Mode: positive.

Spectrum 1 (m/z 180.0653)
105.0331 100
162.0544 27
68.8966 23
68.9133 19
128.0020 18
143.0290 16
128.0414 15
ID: Fragment formulas: 162.0544 C9H8NO2+, 105.0331 C7H5O+. Likely formula C9H9NO3 ([M+H]+, ion C9H10NO3+). Likely class: Benzene and substituted derivatives. RT = 8 s.
Possible structures for C9H9NO3 [M+H]+ (probability): Hippuric acid, O=C(O)CNC(=O)c1ccccc1: 0.28; not listed: 0.72

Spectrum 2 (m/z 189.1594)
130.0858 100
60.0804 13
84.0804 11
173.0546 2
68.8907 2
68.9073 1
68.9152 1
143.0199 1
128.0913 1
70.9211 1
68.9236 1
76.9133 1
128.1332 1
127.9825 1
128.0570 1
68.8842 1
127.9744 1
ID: Composition C9H21N2O2+; not identified further. Likely class: Carboxylic acids and derivatives. RT = 54 s

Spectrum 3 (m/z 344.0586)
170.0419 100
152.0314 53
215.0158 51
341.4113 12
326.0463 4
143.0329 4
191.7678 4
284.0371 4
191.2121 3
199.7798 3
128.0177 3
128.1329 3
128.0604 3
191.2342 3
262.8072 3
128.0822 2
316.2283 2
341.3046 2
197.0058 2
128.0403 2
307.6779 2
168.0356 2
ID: Likely formula C11H15NO10 ([M+Na]+, ion C11H15NNaO10+). Likely class: Carboxylic acids and derivatives. RT = 66 s.
Possible structures for C11H15NO10 [M+Na]+ (probability): O=C(O)CCC(NC(=O)CC(O)(CC(=O)O)C(=O)O)C(=O)O: 0.16; O=C(O)CCC(NC(=O)C(O)(CC(=O)O)CC(=O)O)C(=O)O: 0.05; NC(CCC(=O)OC(CC(=O)O)(CC(=O)O)C(=O)O)C(=O)O: 0.05; NC(CCC(=O)O)C(=O)OC(CC(=O)O)(CC(=O)O)C(=O)O: 0.04; not listed: 0.70

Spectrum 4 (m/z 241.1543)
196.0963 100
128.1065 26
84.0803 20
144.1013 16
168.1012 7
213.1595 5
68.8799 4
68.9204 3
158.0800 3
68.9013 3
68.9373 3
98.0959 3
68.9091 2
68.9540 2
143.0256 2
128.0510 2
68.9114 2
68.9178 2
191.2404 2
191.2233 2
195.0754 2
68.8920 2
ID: Composition C12H21N2O3+; not identified further. RT = 92 s

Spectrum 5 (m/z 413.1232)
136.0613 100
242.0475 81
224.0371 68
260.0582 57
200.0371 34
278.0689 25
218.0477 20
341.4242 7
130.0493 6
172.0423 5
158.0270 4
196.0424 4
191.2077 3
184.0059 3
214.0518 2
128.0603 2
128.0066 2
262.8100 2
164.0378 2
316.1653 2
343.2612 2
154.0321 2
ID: Fragment formulas: 260.0582 C10H14NO5S+, 242.0475 C10H12NO4S+, 224.0371 C10H10NO3S+, 136.0613 C5H6N5+. Likely formula C15H20N6O6S ([M+H]+, ion C15H21N6O6S+). Likely class: 5'-deoxyribonucleosides. RT = 108 s.
Possible structures for C15H20N6O6S [M+H]+ (probability): CC(=O)NC(CSCC1OC(n2cnc3c(N)ncnc32)C(O)C1O)C(=O)O (in silico): 0.19; not listed: 0.81

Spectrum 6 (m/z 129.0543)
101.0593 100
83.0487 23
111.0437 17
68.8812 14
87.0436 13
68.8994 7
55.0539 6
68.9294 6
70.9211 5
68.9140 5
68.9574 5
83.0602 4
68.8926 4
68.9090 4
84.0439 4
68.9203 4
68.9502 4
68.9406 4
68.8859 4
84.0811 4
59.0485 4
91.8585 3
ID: Peaks explained: 111.0437 C6H7O2+, 101.0593 C5H9O2+, 83.0487 C5H7O+. Composition C6H9O3+; not identified further. RT = 149 s

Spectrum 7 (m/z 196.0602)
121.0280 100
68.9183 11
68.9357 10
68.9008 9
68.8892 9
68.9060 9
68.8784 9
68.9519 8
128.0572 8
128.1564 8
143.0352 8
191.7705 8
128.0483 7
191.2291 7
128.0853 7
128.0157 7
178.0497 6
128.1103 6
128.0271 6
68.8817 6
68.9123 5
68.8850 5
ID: Fragment formulas: 178.0497 C9H8NO3+, 121.0280 C7H5O2+. Composition C9H10NO4+; not identified further. RT = 195 s

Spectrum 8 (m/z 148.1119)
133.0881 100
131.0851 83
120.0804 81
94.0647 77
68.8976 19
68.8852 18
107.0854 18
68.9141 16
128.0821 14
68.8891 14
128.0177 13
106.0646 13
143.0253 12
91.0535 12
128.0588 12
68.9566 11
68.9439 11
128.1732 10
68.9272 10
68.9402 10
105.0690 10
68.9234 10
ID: Composition C10H14N+; not identified further. RT = 198 s

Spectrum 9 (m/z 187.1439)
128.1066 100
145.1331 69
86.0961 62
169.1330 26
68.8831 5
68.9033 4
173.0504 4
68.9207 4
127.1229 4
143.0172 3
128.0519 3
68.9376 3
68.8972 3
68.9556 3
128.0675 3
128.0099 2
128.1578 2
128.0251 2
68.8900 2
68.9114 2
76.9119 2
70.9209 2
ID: Fragments: 145.1331 C7H17N2O+, 128.1066 C7H14NO+. C9H18N2O2, seen as [M+H]+; assigned to N-(5-acetamidopentyl)acetamide, CC(=O)NCCCCCNC(C)=O. Likely class: Carboxylic acids and derivatives. RT = 204 s.
Possible structures for C9H18N2O2 [M+H]+ (probability): N-(5-acetamidopentyl)acetamide, CC(=O)NCCCCCNC(C)=O: 0.97; not listed: 0.03

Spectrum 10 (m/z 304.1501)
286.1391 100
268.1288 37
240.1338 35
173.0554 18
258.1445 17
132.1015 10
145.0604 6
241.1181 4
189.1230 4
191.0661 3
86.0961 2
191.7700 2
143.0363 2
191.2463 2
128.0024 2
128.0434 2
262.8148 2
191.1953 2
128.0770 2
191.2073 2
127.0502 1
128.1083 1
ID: Composition C12H22N3O6+; not identified further. RT = 224 s

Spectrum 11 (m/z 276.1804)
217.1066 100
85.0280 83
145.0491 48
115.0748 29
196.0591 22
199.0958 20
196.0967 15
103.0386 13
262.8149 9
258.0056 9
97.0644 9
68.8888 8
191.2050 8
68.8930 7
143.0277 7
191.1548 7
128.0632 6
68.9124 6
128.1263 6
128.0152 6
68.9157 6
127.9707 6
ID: Lipid: CAR 6:0;O (C13H25NO5, [M+H]+). The places of the oxygens and of any double bond are not determined. RT = 239 s

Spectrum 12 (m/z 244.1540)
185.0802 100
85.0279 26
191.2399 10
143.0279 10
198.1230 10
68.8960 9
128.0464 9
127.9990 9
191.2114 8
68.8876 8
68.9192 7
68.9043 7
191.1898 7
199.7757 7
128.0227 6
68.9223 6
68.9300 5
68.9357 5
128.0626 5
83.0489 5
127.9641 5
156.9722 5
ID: Composition C12H22NO4+; not identified further. RT = 255 s

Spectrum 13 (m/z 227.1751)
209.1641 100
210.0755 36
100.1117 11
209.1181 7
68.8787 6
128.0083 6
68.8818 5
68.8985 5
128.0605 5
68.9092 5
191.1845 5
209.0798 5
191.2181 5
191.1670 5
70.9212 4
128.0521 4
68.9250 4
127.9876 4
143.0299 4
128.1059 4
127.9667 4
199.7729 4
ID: Composition C12H23N2O2+; not identified further. RT = 260 s

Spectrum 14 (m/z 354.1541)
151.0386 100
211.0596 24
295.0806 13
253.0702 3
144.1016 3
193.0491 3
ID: Assigned ions: 211.0596 C10H11O5+, 151.0386 C8H7O3+. Composition C17H24NO7+; not identified further. RT = 263 s

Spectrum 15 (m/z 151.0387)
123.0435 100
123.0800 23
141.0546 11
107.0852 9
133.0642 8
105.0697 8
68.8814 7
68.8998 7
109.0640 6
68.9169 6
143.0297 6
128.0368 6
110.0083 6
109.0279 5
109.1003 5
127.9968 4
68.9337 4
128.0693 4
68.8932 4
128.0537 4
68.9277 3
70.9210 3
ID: Composition C8H7O3+; not identified further. RT = 265 s

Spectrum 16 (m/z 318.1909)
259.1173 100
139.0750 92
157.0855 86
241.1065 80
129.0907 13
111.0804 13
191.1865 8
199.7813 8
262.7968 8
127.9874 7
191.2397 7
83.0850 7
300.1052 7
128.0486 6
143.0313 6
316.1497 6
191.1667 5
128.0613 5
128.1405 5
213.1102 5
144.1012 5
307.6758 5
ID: Composition C15H28NO6+; not identified further. Likely class: Fatty Acyls. RT = 280 s

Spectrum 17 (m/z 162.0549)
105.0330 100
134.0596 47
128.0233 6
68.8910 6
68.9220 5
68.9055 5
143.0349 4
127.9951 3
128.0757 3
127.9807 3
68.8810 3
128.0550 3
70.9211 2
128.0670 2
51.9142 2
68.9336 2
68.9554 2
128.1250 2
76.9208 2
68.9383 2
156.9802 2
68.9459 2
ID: Likely formula C9H7NO2 ([M+H]+, ion C9H8NO2+). RT = 290 s.
Possible structures (probability): 1,5-dihydroisoquinoline-4,6-dione, O=C1C=CC2=C(C1)C(=O)C=NC2 as [M+H]+: 0.13; Hippuric acid, O=C(O)CNC(=O)c1ccccc1 as [M+H-H2O]+: 0.12; not listed: 0.75

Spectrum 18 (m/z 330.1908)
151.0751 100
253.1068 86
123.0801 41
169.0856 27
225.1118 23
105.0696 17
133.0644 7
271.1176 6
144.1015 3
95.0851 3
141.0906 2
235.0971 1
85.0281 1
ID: Assigned ions: 253.1068 C13H17O5+, 225.1118 C12H17O4+, 169.0856 C9H13O3+, 151.0751 C9H11O2+, 123.0801 C8H11O+, 105.0696 C8H9+. Composition C16H28NO6+; not identified further. Likely class: Fatty Acyls. RT = 293 s

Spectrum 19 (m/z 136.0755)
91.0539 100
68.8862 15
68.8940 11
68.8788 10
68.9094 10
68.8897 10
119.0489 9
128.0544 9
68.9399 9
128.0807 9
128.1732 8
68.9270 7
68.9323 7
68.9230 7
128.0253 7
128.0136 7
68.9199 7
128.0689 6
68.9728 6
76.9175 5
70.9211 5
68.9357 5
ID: Composition C8H10NO+; not identified further. RT = 295 s

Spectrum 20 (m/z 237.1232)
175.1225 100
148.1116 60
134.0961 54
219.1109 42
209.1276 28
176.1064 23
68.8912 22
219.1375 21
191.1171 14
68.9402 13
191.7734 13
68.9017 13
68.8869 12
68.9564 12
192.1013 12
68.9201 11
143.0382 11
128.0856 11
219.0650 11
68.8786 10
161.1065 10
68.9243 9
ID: Composition C12H17N2O3+; not identified further. RT = 311 s.
Possible structures for C12H18N2O4 [M+H-H2O]+ (probability): pyrraline, NC(CCCCn1c(C=O)ccc1CO)C(=O)O: 0.30; not listed: 0.70

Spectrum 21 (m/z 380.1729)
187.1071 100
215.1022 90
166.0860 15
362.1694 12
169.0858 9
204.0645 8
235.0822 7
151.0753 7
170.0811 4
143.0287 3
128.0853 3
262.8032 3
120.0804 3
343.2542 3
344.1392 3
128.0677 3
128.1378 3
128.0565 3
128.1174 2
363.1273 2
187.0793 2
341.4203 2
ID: Best formula C17H22FN5O4 as [M+H]+; not identified further. RT = 324 s

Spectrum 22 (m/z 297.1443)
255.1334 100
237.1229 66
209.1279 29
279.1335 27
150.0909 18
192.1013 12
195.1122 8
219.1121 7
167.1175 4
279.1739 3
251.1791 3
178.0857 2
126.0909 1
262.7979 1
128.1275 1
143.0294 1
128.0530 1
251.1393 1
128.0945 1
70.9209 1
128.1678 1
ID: Peaks explained: 279.1335 C14H19N2O4+, 255.1334 C12H19N2O4+, 237.1229 C12H17N2O3+, 209.1279 C11H17N2O2+. Likely formula C14H20N2O5 ([M+H]+, ion C14H21N2O5+). Likely class: Carboxylic acids and derivatives. RT = 326 s

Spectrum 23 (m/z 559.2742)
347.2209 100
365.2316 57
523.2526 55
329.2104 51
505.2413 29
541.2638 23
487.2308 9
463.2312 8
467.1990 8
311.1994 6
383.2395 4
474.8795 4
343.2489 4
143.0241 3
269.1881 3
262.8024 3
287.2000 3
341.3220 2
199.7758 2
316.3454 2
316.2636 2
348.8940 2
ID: Composition C27H43O12+; not identified further. Likely class: Steroids and steroid derivatives. RT = 344 s

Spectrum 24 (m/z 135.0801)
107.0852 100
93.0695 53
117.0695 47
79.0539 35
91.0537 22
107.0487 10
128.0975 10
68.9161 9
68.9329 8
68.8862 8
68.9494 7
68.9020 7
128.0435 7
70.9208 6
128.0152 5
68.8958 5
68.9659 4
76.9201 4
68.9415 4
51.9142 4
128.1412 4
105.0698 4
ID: Composition C9H11O+; not identified further. RT = 350 s.
Possible structures for C9H10O [M+H]+ (probability): Indanol, OC1CCc2ccccc21: 0.09; 2-Phenylpropanal, CC(C=O)c1ccccc1: 0.08; not listed: 0.83

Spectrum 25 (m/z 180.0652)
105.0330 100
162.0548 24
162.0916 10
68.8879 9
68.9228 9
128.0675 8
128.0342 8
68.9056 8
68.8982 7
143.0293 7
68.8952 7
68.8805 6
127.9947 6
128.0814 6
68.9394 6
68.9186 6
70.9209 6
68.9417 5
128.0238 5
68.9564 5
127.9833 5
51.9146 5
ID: Likely formula C9H9NO3 ([M+H]+, ion C9H10NO3+). RT = 355 s.
Possible structures for C9H9NO3 [M+H]+ (probability): Hippuric acid, O=C(O)CNC(=O)c1ccccc1: 0.32; not listed: 0.68

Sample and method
Organism: Homo sapiens
Instrument: LTQ Orbitrap
Study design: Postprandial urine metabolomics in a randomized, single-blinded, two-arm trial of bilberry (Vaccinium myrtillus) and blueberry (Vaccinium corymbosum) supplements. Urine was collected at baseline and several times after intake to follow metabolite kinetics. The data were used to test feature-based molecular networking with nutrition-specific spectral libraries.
Run details: treatment: bilberry (Vaccinium myrtillus) supplement; time: 48 h; material: urine; method: positive ionization, DDA, LTQ Orbitrap
Title: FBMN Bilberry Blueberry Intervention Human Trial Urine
